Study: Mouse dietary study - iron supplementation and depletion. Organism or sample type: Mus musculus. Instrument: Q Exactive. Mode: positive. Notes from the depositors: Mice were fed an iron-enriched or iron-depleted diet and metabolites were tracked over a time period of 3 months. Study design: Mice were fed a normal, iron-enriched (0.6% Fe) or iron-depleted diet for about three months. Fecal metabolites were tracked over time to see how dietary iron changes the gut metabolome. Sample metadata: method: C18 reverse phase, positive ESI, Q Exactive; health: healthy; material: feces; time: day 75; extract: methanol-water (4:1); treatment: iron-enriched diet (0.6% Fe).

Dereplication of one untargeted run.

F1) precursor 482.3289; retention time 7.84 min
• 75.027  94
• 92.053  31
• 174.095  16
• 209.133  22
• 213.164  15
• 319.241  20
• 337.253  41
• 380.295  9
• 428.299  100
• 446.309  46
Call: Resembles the [M+H]+ spectrum of Met-CA (CSCCC(NC(=O)CCC(C)C1CCC2C3C(O)CC4CC(O)CCC4(C)C3CC(O)C12C)C(=O)O, m/z 540.3353); the precursor differs by -C2H2O2. So [M+H]+ of C27H47NO4S. The link is tentative.
Fragment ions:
446.309: C27H44NO2S+ (2 H2O lost)
428.299: C27H42NOS+ (3 H2O lost)
380.295: C26H38NO+
337.253: C24H33O+
213.164: C16H21+
209.133: C16H17+
174.095: C8H16NOS+
92.053: C3H10NS+
75.027: C3H7S+

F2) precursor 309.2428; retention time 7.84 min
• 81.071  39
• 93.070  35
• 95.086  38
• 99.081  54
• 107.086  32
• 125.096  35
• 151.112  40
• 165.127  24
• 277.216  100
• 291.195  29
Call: Ion formula C19H33O3+; adduct and structure open. Likely class: Fatty Acyls. Estimated probability 1.00.
Fragment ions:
277.216: C18H29O2+ (CH4O lost)
165.127: C11H17O+
151.112: C10H15O+
125.096: C8H13O+
107.086: C8H11+
99.081: C6H11O+
95.086: C7H11+
93.070: C7H9+
81.071: C6H9+

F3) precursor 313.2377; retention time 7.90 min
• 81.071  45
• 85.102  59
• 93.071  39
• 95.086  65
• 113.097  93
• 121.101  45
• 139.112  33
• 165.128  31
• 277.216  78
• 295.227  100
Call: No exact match. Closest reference: FA 18:2;O3 ([M+H-H2O]+ 311.2217), shifted by +2.0157 (+H2). That gives C18H33O4+. The formula is firmer than the structure.
Fragment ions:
295.227: C18H31O3+ (H2O lost)
277.216: C18H29O2+ (2 H2O lost)
165.128: C11H17O+
139.112: C9H15O+
121.101: C9H13+
113.097: C7H13O+
95.086: C7H11+
93.071: C7H9+
85.102: C6H13+
81.071: C6H9+

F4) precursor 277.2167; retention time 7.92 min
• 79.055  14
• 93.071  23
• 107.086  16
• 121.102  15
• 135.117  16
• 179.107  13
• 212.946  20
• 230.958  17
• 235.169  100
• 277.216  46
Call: Ion formula C18H29O2+; adduct and structure open. Estimated probability 1.00.
Fragment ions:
277.216: C18H29O2+ precursor
235.169: C15H23O2+ (C3H6 lost)
179.107: C11H15O2+ (C7H14 lost)
135.117: C10H15+
121.102: C9H13+
107.086: C8H11+
93.071: C7H9+
79.055: C6H7+

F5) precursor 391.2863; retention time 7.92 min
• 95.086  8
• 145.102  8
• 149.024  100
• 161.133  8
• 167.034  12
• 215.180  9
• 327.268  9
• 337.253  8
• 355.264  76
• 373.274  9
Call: Ion formula C24H39O4+; adduct and structure open. Likely class: Steroids and steroid derivatives. Estimated probability 1.00.
Fragment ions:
373.274: C24H37O3+ (H2O lost)
355.264: C24H35O2+ (2 H2O lost)
337.253: C24H33O+ (3 H2O lost)
327.268: C23H35O+ (CH2O2 + H2O lost)
215.180: C16H23+
167.034: C8H7O4+
161.133: C12H17+
149.024: C8H5O3+
145.102: C11H13+
95.086: C7H11+

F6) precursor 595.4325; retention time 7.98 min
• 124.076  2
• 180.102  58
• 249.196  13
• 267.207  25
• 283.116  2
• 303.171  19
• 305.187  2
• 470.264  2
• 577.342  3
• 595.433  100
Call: Formula C33H58N2O7 ([M+H]+), rings plus double bonds: 6. No structure assigned.
Fragment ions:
595.433: C33H59N2O7+ precursor
303.171: C17H23N2O3+
267.207: C15H27N2O2+
249.196: C15H25N2O+
180.102: C10H14NO2+

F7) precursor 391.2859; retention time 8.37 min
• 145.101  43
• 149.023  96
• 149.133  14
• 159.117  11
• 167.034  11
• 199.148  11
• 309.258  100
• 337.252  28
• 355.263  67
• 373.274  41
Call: Neutral formula C24H38O4 ([M+H]+); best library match 12-Ketolithocholic acid, SMILES CC(CCC(=O)O)C1CCC2C3CCC4CC(O)CCC4(C)C3CC(=O)C12C. A positional isomer or stereoisomer could give the same spectrum. Belongs to Lipids and lipid-like molecules > Steroids and steroid derivatives.
Fragment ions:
373.274: C24H37O3+ (H2O lost)
355.263: C24H35O2+ (2 H2O lost)
337.252: C24H33O+ (3 H2O lost)
309.258: C23H33+ (CH6O4 lost)
199.148: C15H19+
167.034: C8H7O4+
159.117: C12H15+
149.133: C11H17+
149.023: C8H5O3+
145.101: C11H13+

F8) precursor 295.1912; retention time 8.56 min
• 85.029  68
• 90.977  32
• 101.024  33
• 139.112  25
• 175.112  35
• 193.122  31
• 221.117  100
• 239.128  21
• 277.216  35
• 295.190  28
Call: Ion formula C17H27O4+; adduct and structure open. Estimated probability 0.99.
Fragment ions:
295.190: C17H27O4+ precursor
239.128: C13H19O4+ (C4H8 lost)
221.117: C13H17O3+ (C4H10O lost)
193.122: C12H17O2+
175.112: C12H15O+
139.112: C9H15O+
101.024: C4H5O3+
85.029: C4H5O2+

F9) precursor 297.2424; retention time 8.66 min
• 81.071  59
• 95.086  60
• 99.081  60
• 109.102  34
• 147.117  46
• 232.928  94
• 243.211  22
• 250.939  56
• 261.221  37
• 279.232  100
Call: Ion formula C18H33O3+; adduct and structure open. Estimated probability 1.00.
Fragment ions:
279.232: C18H31O2+ (H2O lost)
243.211: C18H27+ (3 H2O lost)
147.117: C11H15+
109.102: C8H13+
99.081: C6H11O+
95.086: C7H11+
81.071: C6H9+

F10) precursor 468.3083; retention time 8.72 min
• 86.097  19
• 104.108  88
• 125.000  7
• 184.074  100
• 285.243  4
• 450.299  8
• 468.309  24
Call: Lipid: LPC 14:0 (C22H46NO7P, [M+H]+). Branching and the place of the chain on the backbone are not determined.
Fragment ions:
468.309: C22H47NO7P+ precursor
450.299: C22H45NO6P+ (H2O lost)
184.074: C5H15NO4P+
125.000: C2H6O4P+
104.108: C5H14NO+
86.097: C5H12N+

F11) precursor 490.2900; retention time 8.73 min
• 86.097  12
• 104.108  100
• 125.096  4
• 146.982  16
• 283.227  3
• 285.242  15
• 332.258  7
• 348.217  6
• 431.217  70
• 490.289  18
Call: LPC 14:0, C22H46NO7P, [M+Na]+ (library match). Branching and the place of the chain on the backbone are not determined. Class: lysophosphatidylcholine.
Fragment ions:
490.289: C22H46NNaO7P+ precursor
431.217: C19H37NaO7P+ (C3H9N lost)
285.242: C17H33O3+
146.982: C2H5NaO4P+
104.108: C5H14NO+
86.097: C5H12N+

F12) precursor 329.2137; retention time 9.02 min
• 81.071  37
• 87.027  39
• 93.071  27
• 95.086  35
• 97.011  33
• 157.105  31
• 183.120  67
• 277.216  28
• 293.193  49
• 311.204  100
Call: Ion formula C18H33O3S+; adduct and structure open. Estimated probability 0.91.
Fragment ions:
311.204: C18H31O2S+ (H2O lost)
277.216: C18H29O2+ (H4OS lost)
183.120: C11H19S+
157.105: C9H17S+
97.011: C5H5S+
95.086: C7H11+
93.071: C7H9+
87.027: C4H7S+
81.071: C6H9+

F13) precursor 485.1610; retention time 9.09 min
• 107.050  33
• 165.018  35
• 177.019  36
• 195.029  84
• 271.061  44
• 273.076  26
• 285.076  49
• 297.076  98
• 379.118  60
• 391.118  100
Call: C29H25O7+; most likely C29H24O7 as [M+H]+. No structure assigned. Likely class: Diarylheptanoids. Estimated probability 1.00.
Fragment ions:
391.118: C23H19O6+ (C6H6O lost)
379.118: C22H19O6+
297.076: C17H13O5+
285.076: C16H13O5+
273.076: C15H13O5+
271.061: C15H11O5+
195.029: C9H7O5+
177.019: C9H5O4+
165.018: C8H5O4+
107.050: C7H7O+

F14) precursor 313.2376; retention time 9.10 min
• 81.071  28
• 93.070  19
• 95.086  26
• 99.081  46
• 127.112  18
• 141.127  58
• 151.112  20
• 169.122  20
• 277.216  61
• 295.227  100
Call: Level 3: related to FA 18:2;O, with +O (+15.9949 Da). Formula C18H32O4, [M+H]+. Treat the relationship as a lead only.
Fragment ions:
295.227: C18H31O3+ (H2O lost)
277.216: C18H29O2+ (2 H2O lost)
169.122: C10H17O2+
151.112: C10H15O+
127.112: C8H15O+
99.081: C6H11O+
95.086: C7H11+
93.070: C7H9+
81.071: C6H9+

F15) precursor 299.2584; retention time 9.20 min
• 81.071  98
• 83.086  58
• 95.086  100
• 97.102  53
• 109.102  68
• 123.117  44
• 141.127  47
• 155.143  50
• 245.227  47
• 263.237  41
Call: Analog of FA 18:2; mass difference +18.0106, +H2O. That gives C18H35O3+. Likely change: water added: a hydrated form, or a less dehydrated ion of the same compound. The link is tentative.
Fragment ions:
263.237: C18H31O+ (2 H2O lost)
245.227: C18H29+ (3 H2O lost)
155.143: C10H19O+
141.127: C9H17O+
123.117: C9H15+
109.102: C8H13+
97.102: C7H13+
95.086: C7H11+
83.086: C6H11+
81.071: C6H9+

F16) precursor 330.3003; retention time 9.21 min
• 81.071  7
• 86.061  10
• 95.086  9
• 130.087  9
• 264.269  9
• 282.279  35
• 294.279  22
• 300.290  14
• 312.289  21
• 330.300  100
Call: Ion formula C19H40NO3+; adduct and structure open. Estimated probability 0.99.
Fragment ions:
330.300: C19H40NO3+ precursor
300.290: C18H38NO2+ (CH2O lost)
294.279: C19H36NO+ (2 H2O lost)
282.279: C18H36NO+ (CH4O2 lost)
264.269: C18H34N+ (CH6O3 lost)
130.087: C6H12NO2+
95.086: C7H11+
86.061: C4H8NO+
81.071: C6H9+

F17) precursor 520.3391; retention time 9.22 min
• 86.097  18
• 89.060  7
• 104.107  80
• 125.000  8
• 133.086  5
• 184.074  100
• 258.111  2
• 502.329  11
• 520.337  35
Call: [M+H]+ of LPC 18:2, C26H50NO7P (rule-based lipid annotation).
Fragment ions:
520.337: C26H51NO7P+ precursor
502.329: C26H49NO6P+ (H2O lost)
184.074: C5H15NO4P+
125.000: C2H6O4P+
104.107: C5H14NO+
86.097: C5H12N+

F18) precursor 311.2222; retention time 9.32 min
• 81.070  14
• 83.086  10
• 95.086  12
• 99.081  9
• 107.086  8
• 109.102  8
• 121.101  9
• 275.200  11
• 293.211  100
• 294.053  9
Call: Ion formula C18H31O4+; adduct and structure open. Estimated probability 1.00.
Fragment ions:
293.211: C18H29O3+ (H2O lost)
121.101: C9H13+
109.102: C8H13+
107.086: C8H11+
99.081: C6H11O+
95.086: C7H11+
83.086: C6H11+
81.070: C6H9+

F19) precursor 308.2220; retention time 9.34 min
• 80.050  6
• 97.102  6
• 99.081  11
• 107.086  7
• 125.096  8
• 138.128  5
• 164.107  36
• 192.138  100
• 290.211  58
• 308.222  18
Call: C18H30NO3+; most likely C18H29NO3 as [M+H]+. No structure assigned. Estimated probability 0.97.
Fragment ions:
308.222: C18H30NO3+ precursor
290.211: C18H28NO2+ (H2O lost)
192.138: C12H18NO+
164.107: C10H14NO+
138.128: C9H16N+
125.096: C8H13O+
107.086: C8H11+
99.081: C6H11O+
97.102: C7H13+
80.050: C5H6N+
Candidates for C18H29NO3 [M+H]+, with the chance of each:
CCCCCc1ccc(C(=O)CCCCCCCC(=O)O)[nH]1 (in silico): 0.18
none of these: 0.82

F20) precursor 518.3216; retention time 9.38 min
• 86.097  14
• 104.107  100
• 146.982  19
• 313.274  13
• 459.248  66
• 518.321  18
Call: C24H50NO7P, seen as [M+Na]+: LPC 16:0. Branching and the place of the chain on the backbone are not determined. (lysophosphatidylcholine).
Fragment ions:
518.321: C24H50NNaO7P+ precursor
459.248: C21H41NaO7P+ (C3H9N lost)
313.274: C19H37O3+
146.982: C2H5NaO4P+
104.107: C5H14NO+
86.097: C5H12N+

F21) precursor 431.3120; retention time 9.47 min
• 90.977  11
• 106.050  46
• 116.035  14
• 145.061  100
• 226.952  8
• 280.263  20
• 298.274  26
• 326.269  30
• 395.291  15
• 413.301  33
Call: C22H43N2O6+; most likely C22H42N2O6 as [M+H]+. No structure assigned. Likely class: Carboxylic acids and derivatives. Estimated probability 1.00.
Fragment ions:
413.301: C22H41N2O5+ (H2O lost)
395.291: C22H39N2O4+ (2 H2O lost)
326.269: C19H36NO3+
298.274: C18H36NO2+
280.263: C18H34NO+
145.061: C5H9N2O3+
116.035: C4H6NO3+
106.050: C3H8NO3+
Candidates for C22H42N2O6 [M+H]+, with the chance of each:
N-3-hydroxy-13-methyl-hexadecanoyl glycyl-serine, CC(C)CCCCCCCCCCCC(O)CC(=O)NCC(=O)NC(CO)C(=O)O: 0.30
CCCCCCCCCCCCCCC(O)CC(=O)NCC(=O)NC(CO)C(=O)O (in silico): 0.03
CCCC(C)CCCCCCCCCC(O)CC(=O)NCC(=O)NC(CO)C(=O)O: 0.03
none of these: 0.64

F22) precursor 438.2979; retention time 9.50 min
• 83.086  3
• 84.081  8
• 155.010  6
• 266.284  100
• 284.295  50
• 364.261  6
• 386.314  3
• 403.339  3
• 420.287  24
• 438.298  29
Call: [M+H]+ of LPE O-16:1, C21H44NO6P; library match, given at the level the spectrum supports. Belongs to ether lysophosphatidylethanolamine.
Fragment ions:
438.298: C21H45NO6P+ precursor
420.287: C21H43NO5P+ (H2O lost)
364.261: C18H39NO4P+ (C3H6O2 lost)
284.295: C18H38NO+
266.284: C18H36N+
155.010: C3H8O5P+
84.081: C5H10N+
83.086: C6H11+

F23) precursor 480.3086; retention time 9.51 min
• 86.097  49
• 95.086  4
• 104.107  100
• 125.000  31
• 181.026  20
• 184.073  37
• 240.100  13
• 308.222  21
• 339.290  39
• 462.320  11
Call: Ion formula C23H47NO7P+; adduct and structure open. Likely class: Glycerophospholipids. Estimated probability 1.00.
Fragment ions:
339.290: C21H39O3+
240.100: C8H19NO5P+
184.073: C5H15NO4P+
181.026: C5H10O5P+
125.000: C2H6O4P+
104.107: C5H14NO+
86.097: C5H12N+

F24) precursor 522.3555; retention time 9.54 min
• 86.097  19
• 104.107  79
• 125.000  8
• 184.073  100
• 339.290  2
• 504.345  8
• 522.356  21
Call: [M+H]+ of LPC 18:1, C26H52NO7P (rule-based lipid annotation).
Fragment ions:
522.356: C26H53NO7P+ precursor
504.345: C26H51NO6P+ (H2O lost)
184.073: C5H15NO4P+
125.000: C2H6O4P+
104.107: C5H14NO+
86.097: C5H12N+

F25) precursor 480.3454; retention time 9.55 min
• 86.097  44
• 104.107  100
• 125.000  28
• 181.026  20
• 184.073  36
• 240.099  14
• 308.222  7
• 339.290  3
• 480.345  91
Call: C24H51NO6P+; most likely C24H50NO6P as [M+H]+. No structure assigned. Likely class: Glycerophospholipids. Estimated probability 0.97.
Fragment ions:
480.345: C24H51NO6P+ precursor
240.099: C8H19NO5P+
184.073: C5H15NO4P+
181.026: C5H10O5P+
125.000: C2H6O4P+
104.107: C5H14NO+
86.097: C5H12N+

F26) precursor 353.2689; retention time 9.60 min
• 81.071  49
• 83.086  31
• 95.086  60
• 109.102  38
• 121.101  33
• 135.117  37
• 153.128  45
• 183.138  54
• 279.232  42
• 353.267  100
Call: Tentative: MG 18:3 (C21H36O4, [M+H]+). The chain is known only by its carbons and double bonds. Compound class: monoacylglycerol.
Fragment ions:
353.267: C21H37O4+ precursor
135.117: C10H15+
121.101: C9H13+
109.102: C8H13+
95.086: C7H11+
83.086: C6H11+
81.071: C6H9+

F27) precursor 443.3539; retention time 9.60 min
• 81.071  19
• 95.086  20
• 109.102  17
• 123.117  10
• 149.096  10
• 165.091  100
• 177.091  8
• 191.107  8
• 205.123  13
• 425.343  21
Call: Ion formula C29H47O3+; adduct and structure open. Likely class: Prenol lipids. Estimated probability 1.00.
Fragment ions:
425.343: C29H45O2+ (H2O lost)
205.123: C13H17O2+
191.107: C12H15O2+
177.091: C11H13O2+
165.091: C10H13O2+
149.096: C10H13O+
123.117: C9H15+
109.102: C8H13+
95.086: C7H11+
81.071: C6H9+
Candidates, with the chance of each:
13'-carboxy-alpha-tocopherol, Cc1c(C)c2c(c(C)c1O)CCC(C)(CCCC(C)CCCC(C)CCCC(C)C(=O)O)O2 as [M+H-H2O]+: 0.09
CC(C=O)=CCCC(C)CCCC(C)CCCC1(C)CCc2c(C)c(O)c(C)c(C)c2O1 as [M+H]+ (in silico): 0.03
none of these: 0.88

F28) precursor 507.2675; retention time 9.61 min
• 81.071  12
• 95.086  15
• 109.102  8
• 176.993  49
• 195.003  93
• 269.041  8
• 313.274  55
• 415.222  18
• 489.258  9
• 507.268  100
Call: Lipid LPG 16:0 (C22H45O9P, [M+Na]+); chains and positions are not fixed. Estimated probability 0.91.
Fragment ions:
507.268: C22H45NaO9P+ precursor
415.222: C19H37NaO6P+ (C3H8O3 lost)
313.274: C19H37O3+
195.003: C3H9NaO6P+
176.993: C3H7NaO5P+
109.102: C8H13+
95.086: C7H11+
81.071: C6H9+

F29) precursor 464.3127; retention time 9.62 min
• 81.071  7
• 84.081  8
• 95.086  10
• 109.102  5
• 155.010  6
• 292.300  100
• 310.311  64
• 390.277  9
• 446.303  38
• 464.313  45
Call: C23H47NO6P+; most likely C23H46NO6P as [M+H]+. No structure assigned. Likely class: Glycerophospholipids. Estimated probability 0.96.
Fragment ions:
464.313: C23H47NO6P+ precursor
390.277: C20H41NO4P+ (C3H6O2 lost)
310.311: C20H40NO+
292.300: C20H38N+
155.010: C3H8O5P+
109.102: C8H13+
95.086: C7H11+
84.081: C5H10N+
81.071: C6H9+
Candidates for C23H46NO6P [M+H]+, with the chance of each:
CCCCCC=CCC=CCCCCCCCCNCCOP(=O)(O)OCC(O)CO (in silico): 0.13
none of these: 0.87

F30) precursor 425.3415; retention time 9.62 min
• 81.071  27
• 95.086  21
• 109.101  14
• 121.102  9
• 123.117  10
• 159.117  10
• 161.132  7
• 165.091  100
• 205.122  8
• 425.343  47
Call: Ion formula C29H45O2+; adduct and structure open. Likely class: Prenol lipids. Estimated probability 1.00. Co-elutes with F27, which gives this ion as a fragment: possibly formed in the source.
Fragment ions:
425.343: C29H45O2+ precursor
165.091: C10H13O2+
161.132: C12H17+
159.117: C12H15+
123.117: C9H15+
121.102: C9H13+
109.101: C8H13+
95.086: C7H11+
81.071: C6H9+
